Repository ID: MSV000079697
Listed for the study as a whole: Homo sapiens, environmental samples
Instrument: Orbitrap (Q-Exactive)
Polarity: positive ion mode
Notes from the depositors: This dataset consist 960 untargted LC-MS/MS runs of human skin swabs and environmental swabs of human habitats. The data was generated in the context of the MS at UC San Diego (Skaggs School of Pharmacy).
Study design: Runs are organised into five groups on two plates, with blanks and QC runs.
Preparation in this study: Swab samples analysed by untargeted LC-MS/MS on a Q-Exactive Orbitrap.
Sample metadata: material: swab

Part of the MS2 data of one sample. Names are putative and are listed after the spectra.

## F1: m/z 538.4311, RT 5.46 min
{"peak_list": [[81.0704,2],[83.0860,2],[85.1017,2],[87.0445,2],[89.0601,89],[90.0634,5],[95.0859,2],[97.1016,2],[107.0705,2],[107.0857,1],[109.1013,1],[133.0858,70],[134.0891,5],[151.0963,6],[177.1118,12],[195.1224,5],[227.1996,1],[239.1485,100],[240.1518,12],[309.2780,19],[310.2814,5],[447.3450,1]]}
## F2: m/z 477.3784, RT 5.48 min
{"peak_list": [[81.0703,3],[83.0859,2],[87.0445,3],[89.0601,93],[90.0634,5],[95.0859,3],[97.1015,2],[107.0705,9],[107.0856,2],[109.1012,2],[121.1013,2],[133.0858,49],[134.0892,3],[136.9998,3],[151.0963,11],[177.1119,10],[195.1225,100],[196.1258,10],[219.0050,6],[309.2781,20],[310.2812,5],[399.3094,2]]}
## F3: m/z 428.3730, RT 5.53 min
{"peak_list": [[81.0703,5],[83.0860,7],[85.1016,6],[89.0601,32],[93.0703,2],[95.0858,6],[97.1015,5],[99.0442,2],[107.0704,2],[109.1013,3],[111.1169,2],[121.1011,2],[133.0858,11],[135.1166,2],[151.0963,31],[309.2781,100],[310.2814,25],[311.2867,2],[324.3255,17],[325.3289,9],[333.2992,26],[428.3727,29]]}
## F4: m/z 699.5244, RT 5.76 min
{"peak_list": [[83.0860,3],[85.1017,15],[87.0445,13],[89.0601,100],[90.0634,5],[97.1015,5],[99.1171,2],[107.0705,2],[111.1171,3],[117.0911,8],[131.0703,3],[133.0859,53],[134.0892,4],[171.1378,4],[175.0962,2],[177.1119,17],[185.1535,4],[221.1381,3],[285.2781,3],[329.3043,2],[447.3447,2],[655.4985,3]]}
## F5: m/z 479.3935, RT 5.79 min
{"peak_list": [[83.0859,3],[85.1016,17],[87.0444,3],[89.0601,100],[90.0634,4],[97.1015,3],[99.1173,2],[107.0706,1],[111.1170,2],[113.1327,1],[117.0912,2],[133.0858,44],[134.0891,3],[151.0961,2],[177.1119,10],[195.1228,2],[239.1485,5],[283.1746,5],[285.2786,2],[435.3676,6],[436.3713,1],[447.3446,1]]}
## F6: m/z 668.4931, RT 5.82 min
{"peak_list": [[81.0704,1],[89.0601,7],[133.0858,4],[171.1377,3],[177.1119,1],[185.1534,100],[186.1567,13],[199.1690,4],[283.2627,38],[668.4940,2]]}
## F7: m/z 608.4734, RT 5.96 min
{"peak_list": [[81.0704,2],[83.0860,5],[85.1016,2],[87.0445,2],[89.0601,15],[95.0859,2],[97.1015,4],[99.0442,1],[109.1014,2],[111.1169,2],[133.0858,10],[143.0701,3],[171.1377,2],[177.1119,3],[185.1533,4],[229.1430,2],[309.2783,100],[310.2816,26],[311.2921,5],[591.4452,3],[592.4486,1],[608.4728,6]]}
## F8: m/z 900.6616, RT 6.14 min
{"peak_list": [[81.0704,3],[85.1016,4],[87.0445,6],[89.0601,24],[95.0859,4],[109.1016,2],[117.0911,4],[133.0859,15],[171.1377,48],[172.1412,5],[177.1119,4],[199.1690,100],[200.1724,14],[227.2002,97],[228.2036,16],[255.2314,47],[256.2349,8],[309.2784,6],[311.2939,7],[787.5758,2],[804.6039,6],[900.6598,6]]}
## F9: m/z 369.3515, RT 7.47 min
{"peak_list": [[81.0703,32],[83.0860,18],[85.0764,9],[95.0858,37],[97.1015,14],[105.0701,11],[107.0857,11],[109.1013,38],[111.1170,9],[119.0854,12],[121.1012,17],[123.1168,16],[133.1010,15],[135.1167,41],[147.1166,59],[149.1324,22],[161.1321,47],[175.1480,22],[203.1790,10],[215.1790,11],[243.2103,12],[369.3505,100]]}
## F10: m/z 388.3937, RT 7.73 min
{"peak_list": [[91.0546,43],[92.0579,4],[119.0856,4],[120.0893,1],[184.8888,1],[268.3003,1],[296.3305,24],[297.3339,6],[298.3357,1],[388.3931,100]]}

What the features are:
F1 (538.4311): Likely formula C28H56O8 ([M+NH4]+, ion C28H60NO8+).
Peaks:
151.0963 C6H15O4+
195.1224 C8H19O5+
239.1485 C10H23O6+
F2 (477.3784): Composition C26H53O7+; not identified further. Another ion of the same compound would help confirm this.
Peaks:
107.0705 C4H11O3+
151.0963 C6H15O4+
195.1225 C8H19O5+
F3 (428.3730): Composition C25H50NO4+; not identified further.
Peaks:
81.0703 C6H9+
83.0860 C6H11+
85.1016 C6H13+
95.0858 C7H11+
97.1015 C7H13+
151.0963 C6H15O4+
309.2781 C20H37O2+
324.3255 C21H42NO+
333.2992 C19H41O4+ (C6H9N lost)
428.3727 precursor
Possible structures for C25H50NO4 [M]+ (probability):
CCCCCCCCC=CCCCCCCCC(=O)OCC[N+](C)(CCO)CCO, p=0.29
none of these, p=0.71
F4 (699.5244): Composition C36H75O12+; not identified further. Likely class: Organooxygen compounds.
Peaks:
85.1017 C6H13+
87.0445 C4H7O2+
89.0601 C4H9O2+
97.1015 C7H13+
117.0911 C6H13O2+
177.1119 C8H17O4+
F5 (479.3935): Likely formula C26H54O7 ([M+H]+, ion C26H55O7+). Likely class: Organooxygen compounds.
Peaks:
85.1016 C6H13+
239.1485 C10H23O6+
283.1746 C12H27O7+
435.3676 C24H51O6+ (C2H4O lost)
Possible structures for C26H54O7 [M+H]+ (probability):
3,6,9,12,15,18-Hexaoxadotriacontan-1-ol, CCCCCCCCCCCCCCOCCOCCOCCOCCOCCOCCO, p=0.29
CCCCCCCCCCCCC(C)OCCOCCOCCOCCOCCOCCO (in silico), p=0.05
none of these, p=0.66
F6 (668.4931): Likely formula C34H66O11 ([M+NH4]+, ion C34H70NO11+). Likely class: Fatty Acyls.
Peaks:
89.0601 C4H9O2+
185.1534 C11H21O2+
283.2627 C18H35O2+
668.4940 precursor
Possible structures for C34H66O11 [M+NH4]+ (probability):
CCCCCCCCC(=O)OCCOCCOCCOCCOCCOCCOCCOCCOC(=O)CCCCCCCC, p=0.30
CCCCCCCCCC(=O)OCCOCCOCCOCCOCCOCCOCCOCCOC(=O)CCCCCCC, p=0.05
none of these, p=0.65
F7 (608.4734): Likely formula C32H62O9 ([M+NH4]+, ion C32H66NO9+).
Peaks:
83.0860 C6H11+
97.1015 C7H13+
185.1533 C11H21O2+
309.2783 C20H37O2+
608.4728 precursor
Possible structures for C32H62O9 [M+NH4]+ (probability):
CCCCCCCCC=CCCCCCCCC(=O)OCCOCCOCCOCCOCCOCCOCCO (in silico), p=0.17
none of these, p=0.83
F8 (900.6616): Likely formula C46H90O15 ([M+NH4]+, ion C46H94NO15+).
Peaks:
85.1016 C6H13+
87.0445 C4H7O2+
89.0601 C4H9O2+
95.0859 C7H11+
171.1377 C10H19O2+
177.1119 C8H17O4+
199.1690 C12H23O2+
227.2002 C14H27O2+
255.2314 C16H31O2+
309.2784 C20H37O2+
311.2939 C20H39O2+
900.6598 precursor
Possible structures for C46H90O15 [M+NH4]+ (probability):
CCCCCCCCCCCC(=O)OCCOCCOCCOCCOCCOCCOCCOCCOCCOCCOCCOCCOC(=O)CCCCCCCCC, p=0.48
CCCCCCCCCCCCCC(=O)OCCOCCOCCOCCOCCOCCOCCOCCOCCOCCOCCOCCOC(=O)CCCCCCC (in silico), p=0.08
none of these, p=0.44
F9 (369.3515): Composition C27H45+; not identified further. Likely class: Steroids and steroid derivatives.
Peaks:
81.0703 C6H9+
83.0860 C6H11+
95.0858 C7H11+
97.1015 C7H13+
105.0701 C8H9+
107.0857 C8H11+
109.1013 C8H13+
111.1170 C8H15+
119.0854 C9H11+
121.1012 C9H13+
123.1168 C9H15+
135.1167 C10H15+
147.1166 C11H15+
149.1324 C11H17+
161.1321 C12H17+
175.1480 C13H19+
203.1790 C15H23+
215.1790 C16H23+
243.2103 C18H27+
369.3505 precursor
F10 (388.3937): [M]+ of C27H50N: N-Benzyldimethylstearyl ammonium, CCCCCCCCCCCCCCCCCC[N+](C)(C)Cc1ccccc1, or an isomer much like it. Likely class: Benzene and substituted derivatives.
Peaks:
91.0546 C7H7+
119.0856 C9H11+
296.3305 C20H42N+ (C7H8 lost)
388.3931 precursor
Possible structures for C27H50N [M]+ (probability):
N-Benzyldimethylstearyl ammonium, CCCCCCCCCCCCCCCCCC[N+](C)(C)Cc1ccccc1, p=0.96
none of these, p=0.04
